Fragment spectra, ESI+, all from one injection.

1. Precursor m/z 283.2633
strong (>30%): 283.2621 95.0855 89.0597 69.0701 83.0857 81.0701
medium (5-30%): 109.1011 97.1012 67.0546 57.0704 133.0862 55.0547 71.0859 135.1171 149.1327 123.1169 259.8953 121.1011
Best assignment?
Ion C18H35O2+, likely [M+H]+ of C18H34O2; structure open. Estimated probability 0.80. RT = 10.7 min.
Peaks:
  283.2621 C18H35O2+ (precursor)
  149.1327 C11H17+
  135.1171 C10H15+
  123.1169 C9H15+
  121.1011 C9H13+
  109.1011 C8H13+
  97.1012 C7H13+
  95.0855 C7H11+
  83.0857 C6H11+
  81.0701 C6H9+
  71.0859 C5H11+
  69.0701 C5H9+
  67.0546 C5H7+
  57.0704 C4H9+
  55.0547 C4H7+

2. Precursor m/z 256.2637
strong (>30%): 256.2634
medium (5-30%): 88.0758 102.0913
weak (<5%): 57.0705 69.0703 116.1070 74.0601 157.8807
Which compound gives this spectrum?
Level 3: C16H33NO | [M+H]+ | Palmitamide or isomer | CCCCCCCCCCCCCCCC(N)=O Chain isomers are possible. RT = 10.8 min.
Peaks:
  256.2634 C16H34NO+ (precursor)
  116.1070 C6H14NO+
  102.0913 C5H12NO+
  88.0758 C4H10NO+
  74.0601 C3H8NO+
  69.0703 C5H9+
  57.0705 C4H9+

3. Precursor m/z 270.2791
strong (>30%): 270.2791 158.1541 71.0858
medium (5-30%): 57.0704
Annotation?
Ion C17H36NO+, likely [M+H]+ of C17H35NO; structure open. Estimated probability 0.97. RT = 10.8 min.
Peaks:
  270.2791 C17H36NO+ (precursor)
  158.1541 C9H20NO+
  71.0858 C5H11+
  57.0704 C4H9+
Candidates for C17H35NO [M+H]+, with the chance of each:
  N,N-bis(2-ethylhexyl)formamide, CCCCC(CC)CN(C=O)CC(CC)CCCC, p=0.17
  N,N-dioctylformamide, CCCCCCCCN(C=O)CCCCCCCC, p=0.06
  N-octylnonanamide, CCCCCCCCNC(=O)CCCCCCCC, p=0.04
  something else, p=0.73

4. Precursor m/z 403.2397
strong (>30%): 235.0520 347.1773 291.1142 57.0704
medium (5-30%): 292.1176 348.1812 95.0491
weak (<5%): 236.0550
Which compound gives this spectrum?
Ion C24H36O3P+, likely [M+H]+ of C24H35O3P; structure open. Class: Benzene and substituted derivatives. Estimated probability 0.97. RT = 11.0 min.
Peaks:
  347.1773 C20H28O3P+
  291.1142 C16H20O3P+
  235.0520 C12H12O3P+
  57.0704 C4H9+
Candidates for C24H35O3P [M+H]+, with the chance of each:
  CC(C)(C)c1ccc(OP(O)Oc2ccc(C(C)(C)C)cc2C(C)(C)C)cc1, p=0.12
  CC(C)(C)c1ccc(OP(O)Oc2ccccc2C(C)(C)C)c(C(C)(C)C)c1, p=0.09
  CCCCOP(Oc1ccc(C(C)(C)C)cc1)Oc1ccc(C(C)(C)C)cc1 (in silico), p=0.04
  something else, p=0.75

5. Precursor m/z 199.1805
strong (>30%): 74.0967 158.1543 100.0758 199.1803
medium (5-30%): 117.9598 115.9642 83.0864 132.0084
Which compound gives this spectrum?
Ion formula C11H23N2O+; adduct and structure open. Estimated probability 0.99. RT = 11.0 min.
Peaks:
  199.1803 C11H23N2O+ (precursor)
  158.1543 C9H20NO+
  100.0758 C5H10NO+
  83.0864 C6H11+
  74.0967 C4H12N+

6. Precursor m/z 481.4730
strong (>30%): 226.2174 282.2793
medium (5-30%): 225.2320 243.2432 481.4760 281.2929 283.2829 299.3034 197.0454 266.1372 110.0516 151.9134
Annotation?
Ion C30H61N2O2+, likely [M+H]+ of C30H60N2O2; structure open. Estimated probability 0.96. RT = 11.8 min.
Peaks:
  481.4760 C30H61N2O2+ (precursor)
  282.2793 C18H36NO+
  243.2432 C14H31N2O+
  226.2174 C14H28NO+
  225.2320 C14H29N2+
Candidates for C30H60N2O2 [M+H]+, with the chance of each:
  CCCCCCCCCCCCCCCC(=O)NCCNC(=O)CCCCCCCCCCC (in silico), p=0.18
  something else, p=0.82

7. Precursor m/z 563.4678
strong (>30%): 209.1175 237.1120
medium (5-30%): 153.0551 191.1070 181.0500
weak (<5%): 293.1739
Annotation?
Ion formula C35H63O5+; adduct and structure open. Estimated probability 0.98. RT = 11.9 min.
Peaks:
  293.1739 C17H25O4+
  237.1120 C13H17O4+
  209.1175 C12H17O3+
  191.1070 C12H15O2+
  181.0500 C9H9O4+
  153.0551 C8H9O3+

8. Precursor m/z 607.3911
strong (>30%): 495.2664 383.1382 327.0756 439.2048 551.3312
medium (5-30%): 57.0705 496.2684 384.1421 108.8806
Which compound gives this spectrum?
Ion C38H56O4P+, likely [M+H]+ of C38H55O4P; structure open. Estimated probability 0.97. RT = 12.2 min.
Peaks:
  551.3312 C34H48O4P+
  495.2664 C30H40O4P+
  439.2048 C26H32O4P+
  57.0705 C4H9+
Candidates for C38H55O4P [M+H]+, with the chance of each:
  CC(C)(C)c1ccc(OP(=O)(Oc2ccc(C(C)(C)C)cc2C(C)(C)C)Oc2ccc(C(C)(C)C)cc2C(C)(C)C)cc1 (in silico), p=0.15
  (2-tert-butylphenyl) bis(2,4-ditert-butylphenyl) phosphate, CC(C)(C)c1ccc(OP(=O)(Oc2ccccc2C(C)(C)C)Oc2ccc(C(C)(C)C)cc2C(C)(C)C)c(C(C)(C)C)c1, p=0.14
  something else, p=0.71

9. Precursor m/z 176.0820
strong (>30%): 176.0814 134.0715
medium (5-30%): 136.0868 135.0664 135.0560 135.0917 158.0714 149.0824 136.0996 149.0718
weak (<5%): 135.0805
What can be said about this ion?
Ion formula C9H10N3O+; adduct and structure open. Estimated probability 0.97. RT = 13.4 min.
Peaks:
  176.0814 C9H10N3O+ (precursor)
  158.0714 C9H8N3+
  149.0718 C8H9N2O+
  135.0560 C7H7N2O+
  134.0715 C7H8N3+

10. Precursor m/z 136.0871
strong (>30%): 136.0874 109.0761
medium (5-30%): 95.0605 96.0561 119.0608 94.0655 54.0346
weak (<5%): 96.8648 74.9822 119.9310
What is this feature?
Ion formula C7H10N3+; adduct and structure open. Estimated probability 1.00. RT = 13.4 min.
Peaks:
  136.0874 C7H10N3+ (precursor)
  119.0608 C7H7N2+
  109.0761 C6H9N2+
  96.0561 C4H6N3+
  95.0605 C5H7N2+
  94.0655 C6H8N+
  54.0346 C3H4N+

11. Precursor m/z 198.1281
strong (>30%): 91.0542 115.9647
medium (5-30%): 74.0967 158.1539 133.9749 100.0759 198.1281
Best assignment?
Ion formula C14H16N+; adduct and structure open. Class: Benzene and substituted derivatives. Estimated probability 0.97. RT = 13.5 min.
Peaks:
  198.1281 C14H16N+ (precursor)
  91.0542 C7H7+

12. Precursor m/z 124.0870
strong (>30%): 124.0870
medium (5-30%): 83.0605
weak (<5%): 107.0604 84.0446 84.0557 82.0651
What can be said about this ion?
Ion formula C6H10N3+; adduct and structure open. Estimated probability 1.00. RT = 13.6 min.
Peaks:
  124.0870 C6H10N3+ (precursor)
  107.0604 C6H7N2+
  84.0557 C3H6N3+
  83.0605 C4H7N2+
  82.0651 C5H8N+

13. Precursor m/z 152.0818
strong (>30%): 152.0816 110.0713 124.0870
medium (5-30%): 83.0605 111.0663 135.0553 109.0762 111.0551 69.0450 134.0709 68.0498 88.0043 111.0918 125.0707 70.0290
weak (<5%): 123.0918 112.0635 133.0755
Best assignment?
Ion formula C7H10N3O+; adduct and structure open. Estimated probability 1.00. RT = 13.7 min.
Peaks:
  152.0816 C7H10N3O+ (precursor)
  135.0553 C7H7N2O+
  134.0709 C7H8N3+
  125.0707 C6H9N2O+
  124.0870 C6H10N3+
  111.0551 C5H7N2O+
  110.0713 C5H8N3+
  109.0762 C6H9N2+
  83.0605 C4H7N2+
  70.0290 C3H4NO+
  69.0450 C3H5N2+
  68.0498 C4H6N+

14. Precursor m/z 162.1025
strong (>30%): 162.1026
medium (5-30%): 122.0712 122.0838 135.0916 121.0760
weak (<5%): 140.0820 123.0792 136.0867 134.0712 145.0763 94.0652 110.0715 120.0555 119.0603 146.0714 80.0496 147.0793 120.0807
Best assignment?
Ion formula C9H12N3+; adduct and structure open. Estimated probability 1.00. RT = 13.7 min.
Peaks:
  162.1026 C9H12N3+ (precursor)
  146.0714 C8H8N3+
  145.0763 C9H9N2+
  136.0867 C7H10N3+
  135.0916 C8H11N2+
  134.0712 C7H8N3+
  123.0792 C6H9N3+•
  122.0838 C7H10N2+•
  122.0712 C6H8N3+
  121.0760 C7H9N2+
  120.0807 C8H10N+
  120.0555 C6H6N3+
  119.0603 C7H7N2+
  110.0715 C5H8N3+
  94.0652 C6H8N+
  80.0496 C5H6N+

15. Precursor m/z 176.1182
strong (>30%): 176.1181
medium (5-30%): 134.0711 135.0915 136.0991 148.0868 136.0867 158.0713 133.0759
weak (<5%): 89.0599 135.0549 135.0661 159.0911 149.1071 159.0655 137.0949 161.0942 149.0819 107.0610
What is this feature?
Ion formula C10H14N3+; adduct and structure open. Estimated probability 0.98. RT = 13.8 min.
Peaks:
  176.1181 C10H14N3+ (precursor)
  161.0942 C9H11N3+•
  159.0911 C10H11N2+
  149.1071 C9H13N2+
  148.0868 C8H10N3+
  137.0949 C7H11N3+•
  136.0991 C8H12N2+•
  136.0867 C7H10N3+
  135.0915 C8H11N2+
  134.0711 C7H8N3+
  133.0759 C8H9N2+
  107.0610 C6H7N2+

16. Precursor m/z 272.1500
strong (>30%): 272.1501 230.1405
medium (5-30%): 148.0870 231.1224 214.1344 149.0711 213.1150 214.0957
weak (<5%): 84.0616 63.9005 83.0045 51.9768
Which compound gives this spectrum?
Ion formula C14H18N5O+; adduct and structure open. This ion alone may not settle the call. Estimated probability 0.95. RT = 13.8 min.
Peaks:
  272.1501 C14H18N5O+ (precursor)
  230.1405 C12H16N5+
  214.1344 C13H16N3+
  149.0711 C8H9N2O+
  148.0870 C8H10N3+

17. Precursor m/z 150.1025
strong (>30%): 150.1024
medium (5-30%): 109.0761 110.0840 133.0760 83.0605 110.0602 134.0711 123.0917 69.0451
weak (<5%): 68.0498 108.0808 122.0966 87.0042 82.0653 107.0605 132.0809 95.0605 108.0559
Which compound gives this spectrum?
Ion formula C8H12N3+; adduct and structure open. Estimated probability 1.00. RT = 13.8 min.
Peaks:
  150.1024 C8H12N3+ (precursor)
  134.0711 C7H8N3+
  133.0760 C8H9N2+
  123.0917 C7H11N2+
  109.0761 C6H9N2+
  108.0808 C7H10N+
  108.0559 C5H6N3+
  107.0605 C6H7N2+
  95.0605 C5H7N2+
  83.0605 C4H7N2+
  82.0653 C5H8N+
  69.0451 C3H5N2+
  68.0498 C4H6N+

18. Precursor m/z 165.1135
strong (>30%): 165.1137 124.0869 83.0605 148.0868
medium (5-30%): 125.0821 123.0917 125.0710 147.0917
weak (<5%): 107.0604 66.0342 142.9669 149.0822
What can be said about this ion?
Ion formula C8H13N4+; adduct and structure open. Estimated probability 1.00. RT = 13.8 min.
Peaks:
  165.1137 C8H13N4+ (precursor)
  149.0822 C7H9N4+
  148.0868 C8H10N3+
  125.0821 C5H9N4+
  124.0869 C6H10N3+
  123.0917 C7H11N2+
  107.0604 C6H7N2+
  83.0605 C4H7N2+
  66.0342 C4H4N+

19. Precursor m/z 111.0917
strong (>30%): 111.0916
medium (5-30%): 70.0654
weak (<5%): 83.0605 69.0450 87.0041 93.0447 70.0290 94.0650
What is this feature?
Ion formula C6H11N2+; adduct and structure open. Estimated probability 1.00. RT = 13.8 min.
Peaks:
  111.0916 C6H11N2+ (precursor)
  94.0650 C6H8N+
  83.0605 C4H7N2+
  70.0654 C4H8N+
  69.0450 C3H5N2+

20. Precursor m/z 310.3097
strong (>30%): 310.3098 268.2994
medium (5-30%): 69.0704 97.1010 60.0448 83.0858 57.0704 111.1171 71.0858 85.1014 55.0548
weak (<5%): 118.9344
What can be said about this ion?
Ion formula C20H40NO+; adduct and structure open. Estimated probability 1.00. RT = 13.8 min.
Peaks:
  310.3098 C20H40NO+ (precursor)
  268.2994 C18H38N+
  111.1171 C8H15+
  97.1010 C7H13+
  85.1014 C6H13+
  83.0858 C6H11+
  71.0858 C5H11+
  69.0704 C5H9+
  60.0448 C2H6NO+
  57.0704 C4H9+
  55.0548 C4H7+
Candidates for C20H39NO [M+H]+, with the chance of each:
  N-[(Z)-octadec-9-enyl]acetamide, CCCCCCCCC=CCCCCCCCCNC(C)=O, p=0.30
  something else, p=0.70

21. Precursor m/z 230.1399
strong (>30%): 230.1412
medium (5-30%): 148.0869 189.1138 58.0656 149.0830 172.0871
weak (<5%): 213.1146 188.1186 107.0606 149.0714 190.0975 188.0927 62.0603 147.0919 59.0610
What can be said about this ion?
Ion formula C12H16N5+; adduct and structure open. Estimated probability 1.00. RT = 13.9 min.
Peaks:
  230.1412 C12H16N5+ (precursor)
  213.1146 C12H13N4+
  189.1138 C10H13N4+
  188.1186 C11H14N3+
  188.0927 C9H10N5+
  172.0871 C10H10N3+
  149.0830 C7H9N4+
  148.0869 C8H10N3+
  147.0919 C9H11N2+
  107.0606 C6H7N2+
  59.0610 C2H7N2+
  58.0656 C3H8N+

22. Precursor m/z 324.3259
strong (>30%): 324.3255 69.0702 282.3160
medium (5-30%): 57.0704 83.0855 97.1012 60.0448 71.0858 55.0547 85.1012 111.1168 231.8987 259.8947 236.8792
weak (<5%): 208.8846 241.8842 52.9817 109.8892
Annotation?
Ion formula C21H42NO+; adduct and structure open. Estimated probability 1.00. RT = 13.9 min.
Peaks:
  324.3255 C21H42NO+ (precursor)
  282.3160 C19H40N+
  111.1168 C8H15+
  97.1012 C7H13+
  85.1012 C6H13+
  83.0855 C6H11+
  71.0858 C5H11+
  69.0702 C5H9+
  60.0448 C2H6NO+
  57.0704 C4H9+
  55.0547 C4H7+

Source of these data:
Mass spectrometer: Q Exactive
Run type: blank
Method: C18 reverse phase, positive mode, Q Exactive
Study: ONR Primary - Stool
Tags: sleep, GNPS, ONR, Stool, Metabolomics
MassIVE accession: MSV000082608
